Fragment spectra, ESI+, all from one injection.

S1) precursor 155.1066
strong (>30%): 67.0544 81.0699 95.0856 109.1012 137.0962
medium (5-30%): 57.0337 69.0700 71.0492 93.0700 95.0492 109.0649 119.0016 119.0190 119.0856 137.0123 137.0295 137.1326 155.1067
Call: Likely formula C9H14O2 ([M+H]+, ion C9H15O2+). Confidence 0.81. RT = 6.2 min.
Candidates for C9H14O2 [M+H]+, with the chance of each: 5-pent-1-enyloxolan-2-one, CCCC=CC1CCC(=O)O1 18%; something else 82%
Fragment ions: 57.0337 C3H5O+ (loss of C6H10O); 67.0544 C5H7+ (loss of C4H8O2); 69.0700 C5H9+ (loss of C4H6O2); 71.0492 C4H7O+ (loss of C5H8O); 81.0699 C6H9+ (loss of C3H6O2); 93.0700 C7H9+ (loss of C2H6O2); 95.0492 C6H7O+ (loss of C3H8O); 95.0856 C7H11+ (loss of C2H4O2); 109.0649 C7H9O+ (loss of C2H6O); 109.1012 C8H13+ (loss of CH2O2); 119.0856 C9H11+ (loss of 2 H2O); 137.0962 C9H13O+ (loss of H2O); 155.1067 C9H15O2+ (precursor)

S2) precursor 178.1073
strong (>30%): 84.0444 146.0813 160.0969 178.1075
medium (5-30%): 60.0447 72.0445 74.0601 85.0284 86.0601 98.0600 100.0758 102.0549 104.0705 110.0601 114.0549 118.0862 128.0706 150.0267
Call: Likely formula C7H15NO4 ([M+H]+, ion C7H16NO4+). Confidence 0.95. RT = 6.2 min.
Fragment ions: 60.0447 C2H6NO+ (loss of C5H10O3); 72.0445 C3H6NO+ (loss of C4H10O3); 74.0601 C3H8NO+ (loss of C4H8O3); 84.0444 C4H6NO+ (loss of C3H10O3); 85.0284 C4H5O2+ (loss of C3H11NO2); 86.0601 C4H8NO+ (loss of C3H8O3); 98.0600 C5H8NO+ (loss of C2H8O3); 100.0758 C5H10NO+ (loss of C2H6O3); 102.0549 C4H8NO2+ (loss of C3H8O2); 104.0705 C4H10NO2+ (loss of C3H6O2); 110.0601 C6H8NO+ (loss of CH8O3); 114.0549 C5H8NO2+ (loss of C2H8O2); 118.0862 C5H12NO2+ (loss of C2H4O2); 128.0706 C6H10NO2+ (loss of CH6O2); 146.0813 C6H12NO3+ (loss of CH4O); 160.0969 C7H14NO3+ (loss of H2O); 178.1075 C7H16NO4+ (precursor)

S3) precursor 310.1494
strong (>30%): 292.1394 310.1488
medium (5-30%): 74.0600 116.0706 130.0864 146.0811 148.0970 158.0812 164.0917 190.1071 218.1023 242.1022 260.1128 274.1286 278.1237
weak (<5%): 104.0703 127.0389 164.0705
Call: Likely formula C12H23NO8 ([M+H]+, ion C12H24NO8+). Confidence 0.93. RT = 6.3 min.
Fragment ions: 74.0600 C3H8NO+; 104.0703 C4H10NO2+; 116.0706 C5H10NO2+ (loss of C7H14O6); 127.0389 C6H7O3+ (loss of C6H17NO5); 130.0864 C6H12NO2+ (loss of C6H12O6); 146.0811 C6H12NO3+ (loss of C6H12O5); 148.0970 C6H14NO3+ (loss of C6H10O5); 158.0812 C7H12NO3+ (loss of C5H12O5); 164.0705 C9H10NO2+ (loss of C3H14O6); 164.0917 C6H14NO4+ (loss of C6H10O4); 190.1071 C8H16NO4+ (loss of C4H8O4); 218.1023 C9H16NO5+ (loss of C3H8O3); 242.1022 C11H16NO5+ (loss of CH8O3); 260.1128 C11H18NO6+ (loss of CH6O2); 274.1286 C12H20NO6+ (loss of 2 H2O); 278.1237 C11H20NO7+ (loss of CH4O); 292.1394 C12H22NO7+ (loss of H2O); 310.1488 C12H24NO8+ (precursor)

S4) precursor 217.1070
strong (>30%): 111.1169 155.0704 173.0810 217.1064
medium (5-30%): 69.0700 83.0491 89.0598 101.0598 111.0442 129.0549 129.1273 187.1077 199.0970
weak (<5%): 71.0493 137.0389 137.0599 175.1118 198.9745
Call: Likely formula C10H16O5 ([M+H]+, ion C10H17O5+). Confidence 0.81. RT = 6.3 min.
Candidates, with the chance of each: Lactone G (AA-DEG), O=C1CCCCC(=O)OCCOCCO1 as [M+H]+ 32%; bis(2-hydroxyethyl) hexanedioate, O=C(CCCCC(=O)OCCO)OCCO as [M+H-H2O]+ 8%; something else 60%
Fragment ions: 69.0700 C5H9+ (loss of C5H8O5); 71.0493 C4H7O+ (loss of C6H10O4); 83.0491 C5H7O+ (loss of C5H10O4); 89.0598 C4H9O2+ (loss of C6H8O3); 101.0598 C5H9O2+ (loss of C5H8O3); 111.0442 C6H7O2+ (loss of C4H10O3); 111.1169 C8H15+ (loss of C2H2O5); 129.0549 C6H9O3+ (loss of C4H8O2); 129.1273 C8H17O+ (loss of C2O4); 137.0599 C8H9O2+ (loss of C2H8O3); 155.0704 C8H11O3+ (loss of C2H6O2); 173.0810 C8H13O4+ (loss of C2H4O); 199.0970 C10H15O4+ (loss of H2O); 217.1064 C10H17O5+ (precursor)

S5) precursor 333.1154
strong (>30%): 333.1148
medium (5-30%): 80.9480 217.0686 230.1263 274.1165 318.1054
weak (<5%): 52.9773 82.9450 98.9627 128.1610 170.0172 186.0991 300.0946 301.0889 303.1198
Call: No annotation. RT = 6.3 min

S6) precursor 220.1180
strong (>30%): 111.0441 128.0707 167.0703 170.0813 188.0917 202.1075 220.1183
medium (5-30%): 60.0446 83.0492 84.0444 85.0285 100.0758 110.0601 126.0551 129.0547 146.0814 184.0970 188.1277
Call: Likely formula C9H17NO5 ([M+H]+, ion C9H18NO5+). Confidence 0.98. RT = 6.4 min.
Fragment ions: 60.0446 C2H6NO+ (loss of C7H12O4); 83.0492 C5H7O+ (loss of C4H11NO4); 84.0444 C4H6NO+ (loss of C5H12O4); 85.0285 C4H5O2+ (loss of C5H13NO3); 100.0758 C5H10NO+ (loss of C4H8O4); 110.0601 C6H8NO+ (loss of C3H10O4); 111.0441 C6H7O2+ (loss of C3H11NO3); 126.0551 C6H8NO2+ (loss of C3H10O3); 128.0707 C6H10NO2+ (loss of C3H8O3); 129.0547 C6H9O3+ (loss of C3H9NO2); 146.0814 C6H12NO3+ (loss of C3H6O2); 167.0703 C9H11O3+ (loss of 2 H2O + NH3); 170.0813 C8H12NO3+ (loss of CH6O2); 184.0970 C9H14NO3+ (loss of 2 H2O); 188.0917 C8H14NO4+ (loss of CH4O); 202.1075 C9H16NO4+ (loss of H2O); 220.1183 C9H18NO5+ (precursor)

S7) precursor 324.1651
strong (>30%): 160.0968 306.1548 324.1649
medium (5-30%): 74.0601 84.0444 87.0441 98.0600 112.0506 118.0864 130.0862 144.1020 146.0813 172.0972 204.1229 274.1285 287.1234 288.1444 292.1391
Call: Likely formula C13H25NO8 ([M+H]+, ion C13H26NO8+). Confidence 0.92. RT = 6.4 min.
Fragment ions: 74.0601 C3H8NO+; 84.0444 C4H6NO+; 87.0441 C4H7O2+; 98.0600 C5H8NO+; 118.0864 C5H12NO2+; 130.0862 C6H12NO2+ (loss of C7H14O6); 144.1020 C7H14NO2+ (loss of C6H12O6); 146.0813 C6H12NO3+ (loss of C7H14O5); 160.0968 C7H14NO3+ (loss of C6H12O5); 172.0972 C8H14NO3+ (loss of C5H12O5); 204.1229 C9H18NO4+ (loss of C4H8O4); 274.1285 C12H20NO6+ (loss of CH6O2); 288.1444 C13H22NO6+ (loss of 2 H2O); 292.1391 C12H22NO7+ (loss of CH4O); 306.1548 C13H24NO7+ (loss of H2O); 324.1649 C13H26NO8+ (precursor)

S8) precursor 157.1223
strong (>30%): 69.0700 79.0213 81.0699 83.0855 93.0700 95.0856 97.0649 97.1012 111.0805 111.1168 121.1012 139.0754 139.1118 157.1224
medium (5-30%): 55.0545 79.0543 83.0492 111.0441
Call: Likely formula C9H16O2 ([M+H]+, ion C9H17O2+). Confidence 0.94. RT = 6.5 min.
Candidates for C9H16O2 [M+H]+, with the chance of each: Delta-nonalactone, CCCCC1CCCC(=O)O1 10%; something else 90%
Fragment ions: 55.0545 C4H7+ (loss of C5H10O2); 69.0700 C5H9+ (loss of C4H8O2); 79.0543 C6H7+ (loss of C3H10O2); 81.0699 C6H9+ (loss of C3H8O2); 83.0492 C5H7O+ (loss of C4H10O); 83.0855 C6H11+ (loss of C3H6O2); 93.0700 C7H9+ (loss of C2H8O2); 95.0856 C7H11+ (loss of C2H6O2); 97.0649 C6H9O+ (loss of C3H8O); 97.1012 C7H13+ (loss of C2H4O2); 111.0805 C7H11O+ (loss of C2H6O); 111.1168 C8H15+ (loss of CH2O2); 121.1012 C9H13+ (loss of 2 H2O); 139.1118 C9H15O+ (loss of H2O); 157.1224 C9H17O2+ (precursor)

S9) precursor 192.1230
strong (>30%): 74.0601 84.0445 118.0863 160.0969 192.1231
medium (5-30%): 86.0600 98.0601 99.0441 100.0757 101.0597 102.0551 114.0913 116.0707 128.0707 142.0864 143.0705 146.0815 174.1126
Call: Ion formula C8H18NO4+; adduct and structure open. Confidence 1.00. RT = 6.5 min.
Fragment ions: 74.0601 C3H8NO+ (loss of C5H10O3); 84.0445 C4H6NO+ (loss of C4H12O3); 86.0600 C4H8NO+ (loss of C4H10O3); 98.0601 C5H8NO+ (loss of C3H10O3); 99.0441 C5H7O2+ (loss of C3H11NO2); 100.0757 C5H10NO+ (loss of C3H8O3); 101.0597 C5H9O2+ (loss of C3H9NO2); 102.0551 C4H8NO2+ (loss of C4H10O2); 114.0913 C6H12NO+ (loss of C2H6O3); 116.0707 C5H10NO2+ (loss of C3H8O2); 118.0863 C5H12NO2+ (loss of C3H6O2); 128.0707 C6H10NO2+ (loss of C2H8O2); 142.0864 C7H12NO2+ (loss of CH6O2); 143.0705 C7H11O3+ (loss of CH7NO); 146.0815 C6H12NO3+ (loss of C2H6O); 160.0969 C7H14NO3+ (loss of CH4O); 174.1126 C8H16NO3+ (loss of H2O); 192.1231 C8H18NO4+ (precursor)

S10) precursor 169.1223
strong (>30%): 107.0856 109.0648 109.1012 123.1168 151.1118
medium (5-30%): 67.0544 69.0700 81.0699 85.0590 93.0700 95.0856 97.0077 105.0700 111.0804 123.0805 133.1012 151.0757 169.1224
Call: Likely formula C10H16O2 ([M+H]+, ion C10H17O2+). Confidence 0.97. RT = 6.6 min.
Fragment ions: 67.0544 C5H7+ (loss of C5H10O2); 69.0700 C5H9+ (loss of C5H8O2); 81.0699 C6H9+ (loss of C4H8O2); 93.0700 C7H9+ (loss of C3H8O2); 95.0856 C7H11+ (loss of C3H6O2); 105.0700 C8H9+ (loss of C2H8O2); 107.0856 C8H11+ (loss of C2H6O2); 109.0648 C7H9O+ (loss of C3H8O); 109.1012 C8H13+ (loss of C2H4O2); 111.0804 C7H11O+ (loss of C3H6O); 123.0805 C8H11O+ (loss of C2H6O); 123.1168 C9H15+ (loss of CH2O2); 133.1012 C10H13+ (loss of 2 H2O); 151.1118 C10H15O+ (loss of H2O); 169.1224 C10H17O2+ (precursor)

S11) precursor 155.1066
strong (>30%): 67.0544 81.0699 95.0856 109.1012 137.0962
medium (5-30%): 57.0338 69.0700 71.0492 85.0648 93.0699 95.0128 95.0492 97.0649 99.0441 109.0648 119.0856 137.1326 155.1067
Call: Ion formula C9H15O2+; adduct and structure open. Confidence 1.00. RT = 6.6 min.
Fragment ions: 57.0338 C3H5O+ (loss of C6H10O); 67.0544 C5H7+ (loss of C4H8O2); 69.0700 C5H9+ (loss of C4H6O2); 71.0492 C4H7O+ (loss of C5H8O); 81.0699 C6H9+ (loss of C3H6O2); 85.0648 C5H9O+ (loss of C4H6O); 93.0699 C7H9+ (loss of C2H6O2); 95.0492 C6H7O+ (loss of C3H8O); 95.0856 C7H11+ (loss of C2H4O2); 97.0649 C6H9O+ (loss of C3H6O); 99.0441 C5H7O2+ (loss of C4H8); 109.0648 C7H9O+ (loss of C2H6O); 109.1012 C8H13+ (loss of CH2O2); 119.0856 C9H11+ (loss of 2 H2O); 137.0962 C9H13O+ (loss of H2O); 155.1067 C9H15O2+ (precursor)

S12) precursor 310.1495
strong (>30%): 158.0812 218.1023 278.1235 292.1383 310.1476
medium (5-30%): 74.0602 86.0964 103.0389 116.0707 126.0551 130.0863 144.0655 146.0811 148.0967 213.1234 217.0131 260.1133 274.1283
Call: Ion formula C12H24NO8+; adduct and structure open. Confidence 1.00. RT = 6.6 min.
Fragment ions: 74.0602 C3H8NO+; 86.0964 C5H12N+; 103.0389 C4H7O3+; 116.0707 C5H10NO2+ (loss of C7H14O6); 126.0551 C6H8NO2+ (loss of C6H16O6); 130.0863 C6H12NO2+ (loss of C6H12O6); 144.0655 C6H10NO3+ (loss of C6H14O5); 146.0811 C6H12NO3+ (loss of C6H12O5); 148.0967 C6H14NO3+ (loss of C6H10O5); 158.0812 C7H12NO3+ (loss of C5H12O5); 218.1023 C9H16NO5+ (loss of C3H8O3); 260.1133 C11H18NO6+ (loss of CH6O2); 274.1283 C12H20NO6+ (loss of 2 H2O); 278.1235 C11H20NO7+ (loss of CH4O); 292.1383 C12H22NO7+ (loss of H2O); 310.1476 C12H24NO8+ (precursor)

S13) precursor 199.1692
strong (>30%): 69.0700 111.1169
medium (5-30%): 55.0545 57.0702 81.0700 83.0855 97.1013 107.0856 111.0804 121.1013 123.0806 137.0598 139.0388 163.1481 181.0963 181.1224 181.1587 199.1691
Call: Ion formula C12H23O2+; adduct and structure open. Confidence 1.00. RT = 6.7 min.
Fragment ions: 55.0545 C4H7+ (loss of C8H16O2); 57.0702 C4H9+ (loss of C8H14O2); 69.0700 C5H9+ (loss of C7H14O2); 81.0700 C6H9+ (loss of C6H14O2); 83.0855 C6H11+ (loss of C6H12O2); 97.1013 C7H13+ (loss of C5H10O2); 107.0856 C8H11+ (loss of C4H12O2); 111.0804 C7H11O+ (loss of C5H12O); 111.1169 C8H15+ (loss of C4H8O2); 121.1013 C9H13+ (loss of C3H10O2); 163.1481 C12H19+ (loss of 2 H2O); 181.1587 C12H21O+ (loss of H2O); 199.1691 C12H23O2+ (precursor)

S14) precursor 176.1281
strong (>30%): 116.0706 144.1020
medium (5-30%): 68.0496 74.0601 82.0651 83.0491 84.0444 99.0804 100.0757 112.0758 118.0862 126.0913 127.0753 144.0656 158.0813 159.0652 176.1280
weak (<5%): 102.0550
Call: Likely formula C8H17NO3 ([M+H]+, ion C8H18NO3+). Confidence 0.96. RT = 6.7 min.
Fragment ions: 68.0496 C4H6N+ (loss of C4H12O3); 74.0601 C3H8NO+ (loss of C5H10O2); 82.0651 C5H8N+ (loss of C3H10O3); 83.0491 C5H7O+ (loss of C3H11NO2); 84.0444 C4H6NO+ (loss of C4H12O2); 99.0804 C6H11O+ (loss of C2H7NO2); 100.0757 C5H10NO+ (loss of C3H8O2); 102.0550 C4H8NO2+ (loss of C4H10O); 112.0758 C6H10NO+ (loss of C2H8O2); 116.0706 C5H10NO2+ (loss of C3H8O); 118.0862 C5H12NO2+ (loss of C3H6O); 126.0913 C7H12NO+ (loss of CH6O2); 127.0753 C7H11O2+ (loss of CH7NO); 144.1020 C7H14NO2+ (loss of CH4O); 176.1280 C8H18NO3+ (precursor)

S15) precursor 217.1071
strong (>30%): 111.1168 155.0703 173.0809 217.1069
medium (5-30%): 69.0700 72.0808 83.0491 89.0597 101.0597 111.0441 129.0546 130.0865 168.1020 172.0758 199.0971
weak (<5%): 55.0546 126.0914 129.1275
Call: Likely formula C10H16O5 ([M+H]+, ion C10H17O5+). Confidence 0.79. RT = 6.7 min.
Candidates, with the chance of each: Lactone G (AA-DEG), O=C1CCCCC(=O)OCCOCCO1 as [M+H]+ 31%; bis(2-hydroxyethyl) hexanedioate, O=C(CCCCC(=O)OCCO)OCCO as [M+H-H2O]+ 8%; something else 61%
Fragment ions: 55.0546 C4H7+ (loss of C6H10O5); 69.0700 C5H9+ (loss of C5H8O5); 83.0491 C5H7O+ (loss of C5H10O4); 89.0597 C4H9O2+ (loss of C6H8O3); 101.0597 C5H9O2+ (loss of C5H8O3); 111.0441 C6H7O2+ (loss of C4H10O3); 111.1168 C8H15+ (loss of C2H2O5); 129.0546 C6H9O3+ (loss of C4H8O2); 129.1275 C8H17O+ (loss of C2O4); 155.0703 C8H11O3+ (loss of C2H6O2); 173.0809 C8H13O4+ (loss of C2H4O); 199.0971 C10H15O4+ (loss of H2O); 217.1069 C10H17O5+ (precursor)

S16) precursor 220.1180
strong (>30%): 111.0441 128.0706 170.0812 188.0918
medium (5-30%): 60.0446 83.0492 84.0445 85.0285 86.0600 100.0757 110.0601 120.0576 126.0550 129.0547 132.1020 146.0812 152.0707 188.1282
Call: Likely formula C9H17NO5 ([M+H]+, ion C9H18NO5+). Likely class: Organooxygen compounds. Confidence 0.97. RT = 6.7 min.
Fragment ions: 60.0446 C2H6NO+ (loss of C7H12O4); 83.0492 C5H7O+ (loss of C4H11NO4); 84.0445 C4H6NO+ (loss of C5H12O4); 85.0285 C4H5O2+ (loss of C5H13NO3); 86.0600 C4H8NO+ (loss of C5H10O4); 100.0757 C5H10NO+ (loss of C4H8O4); 110.0601 C6H8NO+ (loss of C3H10O4); 111.0441 C6H7O2+ (loss of C3H11NO3); 126.0550 C6H8NO2+ (loss of C3H10O3); 128.0706 C6H10NO2+ (loss of C3H8O3); 129.0547 C6H9O3+ (loss of C3H9NO2); 132.1020 C6H14NO2+ (loss of C3H4O3); 146.0812 C6H12NO3+ (loss of C3H6O2); 152.0707 C8H10NO2+ (loss of CH8O3); 170.0812 C8H12NO3+ (loss of CH6O2); 188.0918 C8H14NO4+ (loss of CH4O)

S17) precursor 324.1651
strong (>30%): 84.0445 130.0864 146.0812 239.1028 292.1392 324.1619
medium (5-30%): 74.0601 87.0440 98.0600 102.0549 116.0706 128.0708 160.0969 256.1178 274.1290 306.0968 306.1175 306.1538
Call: Likely formula C13H25NO8 ([M+H]+, ion C13H26NO8+). Confidence 0.94. RT = 6.8 min.
Fragment ions: 74.0601 C3H8NO+; 84.0445 C4H6NO+; 87.0440 C4H7O2+; 98.0600 C5H8NO+; 102.0549 C4H8NO2+; 116.0706 C5H10NO2+; 128.0708 C6H10NO2+ (loss of C7H16O6); 130.0864 C6H12NO2+ (loss of C7H14O6); 146.0812 C6H12NO3+ (loss of C7H14O5); 160.0969 C7H14NO3+ (loss of C6H12O5); 256.1178 C12H18NO5+ (loss of CH8O3); 274.1290 C12H20NO6+ (loss of CH6O2); 292.1392 C12H22NO7+ (loss of CH4O); 324.1619 C13H26NO8+ (precursor)

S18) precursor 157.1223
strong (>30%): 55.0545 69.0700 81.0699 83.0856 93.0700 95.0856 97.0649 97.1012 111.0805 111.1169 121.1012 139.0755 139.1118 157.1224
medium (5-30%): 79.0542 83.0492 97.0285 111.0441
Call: Likely formula C9H16O2 ([M+H]+, ion C9H17O2+). Confidence 0.94. RT = 6.8 min.
Candidates for C9H16O2 [M+H]+, with the chance of each: Hept-trans-2-en-1-yl acetate, CCCCC=CCOC(C)=O 3%; hex-2-en-1-yl propanoate, CCCC=CCOC(=O)CC 3%; Delta-nonalactone, CCCCC1CCCC(=O)O1 3%; Allyl hexanoate, C=CCOC(=O)CCCCC 3%; something else 88%
Fragment ions: 55.0545 C4H7+ (loss of C5H10O2); 69.0700 C5H9+ (loss of C4H8O2); 79.0542 C6H7+ (loss of C3H10O2); 81.0699 C6H9+ (loss of C3H8O2); 83.0492 C5H7O+ (loss of C4H10O); 83.0856 C6H11+ (loss of C3H6O2); 93.0700 C7H9+ (loss of C2H8O2); 95.0856 C7H11+ (loss of C2H6O2); 97.0649 C6H9O+ (loss of C3H8O); 97.1012 C7H13+ (loss of C2H4O2); 111.0805 C7H11O+ (loss of C2H6O); 111.1169 C8H15+ (loss of CH2O2); 121.1012 C9H13+ (loss of 2 H2O); 139.1118 C9H15O+ (loss of H2O); 157.1224 C9H17O2+ (precursor)

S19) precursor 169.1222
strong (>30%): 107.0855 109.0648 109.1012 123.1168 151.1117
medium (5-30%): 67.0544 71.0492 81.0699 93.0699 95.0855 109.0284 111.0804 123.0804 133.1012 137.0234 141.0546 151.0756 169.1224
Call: Ion formula C10H17O2+; adduct and structure open. Confidence 1.00. RT = 6.9 min.
Fragment ions: 67.0544 C5H7+ (loss of C5H10O2); 71.0492 C4H7O+ (loss of C6H10O); 81.0699 C6H9+ (loss of C4H8O2); 93.0699 C7H9+ (loss of C3H8O2); 95.0855 C7H11+ (loss of C3H6O2); 107.0855 C8H11+ (loss of C2H6O2); 109.0648 C7H9O+ (loss of C3H8O); 109.1012 C8H13+ (loss of C2H4O2); 111.0804 C7H11O+ (loss of C3H6O); 123.0804 C8H11O+ (loss of C2H6O); 123.1168 C9H15+ (loss of CH2O2); 133.1012 C10H13+ (loss of 2 H2O); 151.1117 C10H15O+ (loss of H2O); 169.1224 C10H17O2+ (precursor)

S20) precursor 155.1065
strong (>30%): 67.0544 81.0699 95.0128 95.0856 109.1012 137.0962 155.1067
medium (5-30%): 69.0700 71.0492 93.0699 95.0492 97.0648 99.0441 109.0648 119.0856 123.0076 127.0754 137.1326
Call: Likely formula C9H14O2 ([M+H]+, ion C9H15O2+). Confidence 0.81. RT = 7.0 min.
Candidates for C9H14O2 [M+H]+, with the chance of each: 5-pent-1-enyloxolan-2-one, CCCC=CC1CCC(=O)O1 18%; something else 82%
Fragment ions: 67.0544 C5H7+ (loss of C4H8O2); 69.0700 C5H9+ (loss of C4H6O2); 71.0492 C4H7O+ (loss of C5H8O); 81.0699 C6H9+ (loss of C3H6O2); 93.0699 C7H9+ (loss of C2H6O2); 95.0492 C6H7O+ (loss of C3H8O); 95.0856 C7H11+ (loss of C2H4O2); 97.0648 C6H9O+ (loss of C3H6O); 99.0441 C5H7O2+ (loss of C4H8); 109.0648 C7H9O+ (loss of C2H6O); 109.1012 C8H13+ (loss of CH2O2); 119.0856 C9H11+ (loss of 2 H2O); 127.0754 C7H11O2+ (loss of C2H4); 137.0962 C9H13O+ (loss of H2O); 155.1067 C9H15O2+ (precursor)

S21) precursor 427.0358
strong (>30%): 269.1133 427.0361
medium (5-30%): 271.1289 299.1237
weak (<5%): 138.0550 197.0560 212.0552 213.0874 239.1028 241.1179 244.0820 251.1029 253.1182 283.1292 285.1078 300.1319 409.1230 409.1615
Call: No annotation. RT = 7.0 min

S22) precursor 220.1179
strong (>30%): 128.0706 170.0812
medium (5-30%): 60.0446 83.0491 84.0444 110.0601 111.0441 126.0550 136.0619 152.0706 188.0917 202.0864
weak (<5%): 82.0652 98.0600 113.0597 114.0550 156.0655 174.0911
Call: Likely formula C9H17NO5 ([M+H]+, ion C9H18NO5+). Likely class: Organooxygen compounds. Confidence 0.97. RT = 7.1 min.
Fragment ions: 60.0446 C2H6NO+ (loss of C7H12O4); 83.0491 C5H7O+ (loss of C4H11NO4); 84.0444 C4H6NO+ (loss of C5H12O4); 110.0601 C6H8NO+ (loss of C3H10O4); 111.0441 C6H7O2+ (loss of C3H11NO3); 126.0550 C6H8NO2+ (loss of C3H10O3); 128.0706 C6H10NO2+ (loss of C3H8O3); 152.0706 C8H10NO2+ (loss of CH8O3); 156.0655 C7H10NO3+ (loss of C2H8O2); 170.0812 C8H12NO3+ (loss of CH6O2); 188.0917 C8H14NO4+ (loss of CH4O)

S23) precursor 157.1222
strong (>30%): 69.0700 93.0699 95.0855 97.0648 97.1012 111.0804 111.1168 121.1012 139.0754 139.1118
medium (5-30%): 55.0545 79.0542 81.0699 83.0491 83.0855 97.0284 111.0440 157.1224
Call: Likely formula C9H16O2 ([M+H]+, ion C9H17O2+). Confidence 0.97. RT = 7.2 min.
Fragment ions: 55.0545 C4H7+ (loss of C5H10O2); 69.0700 C5H9+ (loss of C4H8O2); 79.0542 C6H7+ (loss of C3H10O2); 81.0699 C6H9+ (loss of C3H8O2); 83.0491 C5H7O+ (loss of C4H10O); 83.0855 C6H11+ (loss of C3H6O2); 93.0699 C7H9+ (loss of C2H8O2); 95.0855 C7H11+ (loss of C2H6O2); 97.0648 C6H9O+ (loss of C3H8O); 97.1012 C7H13+ (loss of C2H4O2); 111.0804 C7H11O+ (loss of C2H6O); 111.1168 C8H15+ (loss of CH2O2); 121.1012 C9H13+ (loss of 2 H2O); 139.1118 C9H15O+ (loss of H2O); 157.1224 C9H17O2+ (precursor)

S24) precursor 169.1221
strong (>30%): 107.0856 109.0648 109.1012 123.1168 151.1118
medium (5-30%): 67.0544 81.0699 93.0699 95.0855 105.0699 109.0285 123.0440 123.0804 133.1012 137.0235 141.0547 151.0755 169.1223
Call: Ion formula C10H17O2+; adduct and structure open. Confidence 1.00. RT = 7.3 min.
Fragment ions: 67.0544 C5H7+ (loss of C5H10O2); 81.0699 C6H9+ (loss of C4H8O2); 93.0699 C7H9+ (loss of C3H8O2); 95.0855 C7H11+ (loss of C3H6O2); 105.0699 C8H9+ (loss of C2H8O2); 107.0856 C8H11+ (loss of C2H6O2); 109.0648 C7H9O+ (loss of C3H8O); 109.1012 C8H13+ (loss of C2H4O2); 123.0804 C8H11O+ (loss of C2H6O); 123.1168 C9H15+ (loss of CH2O2); 133.1012 C10H13+ (loss of 2 H2O); 151.1118 C10H15O+ (loss of H2O); 169.1223 C10H17O2+ (precursor)

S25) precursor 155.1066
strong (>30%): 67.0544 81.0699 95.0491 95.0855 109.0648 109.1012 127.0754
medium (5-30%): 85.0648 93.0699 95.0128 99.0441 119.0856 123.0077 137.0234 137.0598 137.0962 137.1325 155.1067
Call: Likely formula C9H14O2 ([M+H]+, ion C9H15O2+). Confidence 0.86. RT = 7.3 min.
Fragment ions: 67.0544 C5H7+ (loss of C4H8O2); 81.0699 C6H9+ (loss of C3H6O2); 85.0648 C5H9O+ (loss of C4H6O); 93.0699 C7H9+ (loss of C2H6O2); 95.0491 C6H7O+ (loss of C3H8O); 95.0855 C7H11+ (loss of C2H4O2); 99.0441 C5H7O2+ (loss of C4H8); 109.0648 C7H9O+ (loss of C2H6O); 109.1012 C8H13+ (loss of CH2O2); 119.0856 C9H11+ (loss of 2 H2O); 127.0754 C7H11O2+ (loss of C2H4); 137.0962 C9H13O+ (loss of H2O); 155.1067 C9H15O2+ (precursor)

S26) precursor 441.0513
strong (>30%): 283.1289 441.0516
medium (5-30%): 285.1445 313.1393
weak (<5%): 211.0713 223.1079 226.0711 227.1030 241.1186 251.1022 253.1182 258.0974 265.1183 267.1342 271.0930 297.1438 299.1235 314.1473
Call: Unknown. RT = 7.3 min

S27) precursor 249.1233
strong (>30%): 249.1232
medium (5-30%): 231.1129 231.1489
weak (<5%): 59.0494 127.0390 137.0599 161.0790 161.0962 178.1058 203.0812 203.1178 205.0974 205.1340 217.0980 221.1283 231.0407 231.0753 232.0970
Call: Ion formula C13H17N2O3+; adduct and structure open. Confidence 0.96. RT = 7.5 min.
Fragment ions: 59.0494 C3H7O+ (loss of C10H10N2O2); 127.0390 C6H7O3+ (loss of C7H10N2); 137.0599 C8H9O2+ (loss of C5H8N2O); 161.0962 C11H13O+ (loss of C2H4N2O2); 203.0812 C11H11N2O2+ (loss of C2H6O); 203.1178 C12H15N2O+ (loss of CH2O2); 205.0974 C11H13N2O2+ (loss of C2H4O); 205.1340 C12H17N2O+ (loss of CO2); 217.0980 C12H13N2O2+ (loss of CH4O); 221.1283 C12H17N2O2+ (loss of CO); 231.1129 C13H15N2O2+ (loss of H2O); 232.0970 C13H14NO3+ (loss of NH3); 249.1232 C13H17N2O3+ (precursor)

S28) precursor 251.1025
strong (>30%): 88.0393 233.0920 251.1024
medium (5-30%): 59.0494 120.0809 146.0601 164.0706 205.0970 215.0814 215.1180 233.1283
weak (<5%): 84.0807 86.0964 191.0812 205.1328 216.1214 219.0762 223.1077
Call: Ion formula C12H15N2O4+; adduct and structure open. Confidence 0.99. RT = 7.5 min.
Fragment ions: 59.0494 C3H7O+ (loss of C9H8N2O3); 84.0807 C5H10N+ (loss of C7H5NO4); 88.0393 C3H6NO2+ (loss of C9H9NO2); 120.0809 C8H10N+ (loss of C4H5NO4); 146.0601 C9H8NO+ (loss of C3H7NO3); 164.0706 C9H10NO2+ (loss of C3H5NO2); 191.0812 C10H11N2O2+ (loss of C2H4O2); 205.0970 C11H13N2O2+ (loss of CH2O2); 215.0814 C12H11N2O2+ (loss of 2 H2O); 219.0762 C11H11N2O3+ (loss of CH4O); 223.1077 C11H15N2O3+ (loss of CO); 233.0920 C12H13N2O3+ (loss of H2O); 251.1024 C12H15N2O4+ (precursor)

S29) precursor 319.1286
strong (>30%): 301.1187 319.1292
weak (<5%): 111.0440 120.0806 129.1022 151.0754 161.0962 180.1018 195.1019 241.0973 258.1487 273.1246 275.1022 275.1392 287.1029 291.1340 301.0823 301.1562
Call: Ion formula probably C16H19N2O5+. Confidence 0.84. RT = 7.5 min.
Fragment ions: 111.0440 C6H7O2+; 120.0806 C8H10N+ (loss of C8H9NO5); 129.1022 C6H13N2O+ (loss of C10H6O4); 151.0754 C9H11O2+ (loss of C7H8N2O3); 161.0962 C11H13O+ (loss of C5H6N2O4); 180.1018 C10H14NO2+ (loss of C6H5NO3); 195.1019 C11H15O3+ (loss of C5H4N2O2); 241.0973 C14H13N2O2+ (loss of C2H6O3); 275.1022 C14H15N2O4+ (loss of C2H4O); 275.1392 C15H19N2O3+ (loss of CO2); 287.1029 C15H15N2O4+ (loss of CH4O); 291.1340 C15H19N2O4+ (loss of CO); 301.1187 C16H17N2O4+ (loss of H2O); 319.1292 C16H19N2O5+ (precursor)

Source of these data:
Source given for the study: environmental samples
Sample metadata: method: laboratory 24; material: marine dissolved organic matter, PPL extract; extract: PPL solid-phase extraction
Project: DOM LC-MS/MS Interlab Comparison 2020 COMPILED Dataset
Keywords: Dissolved Organic Matter, interlab comparison
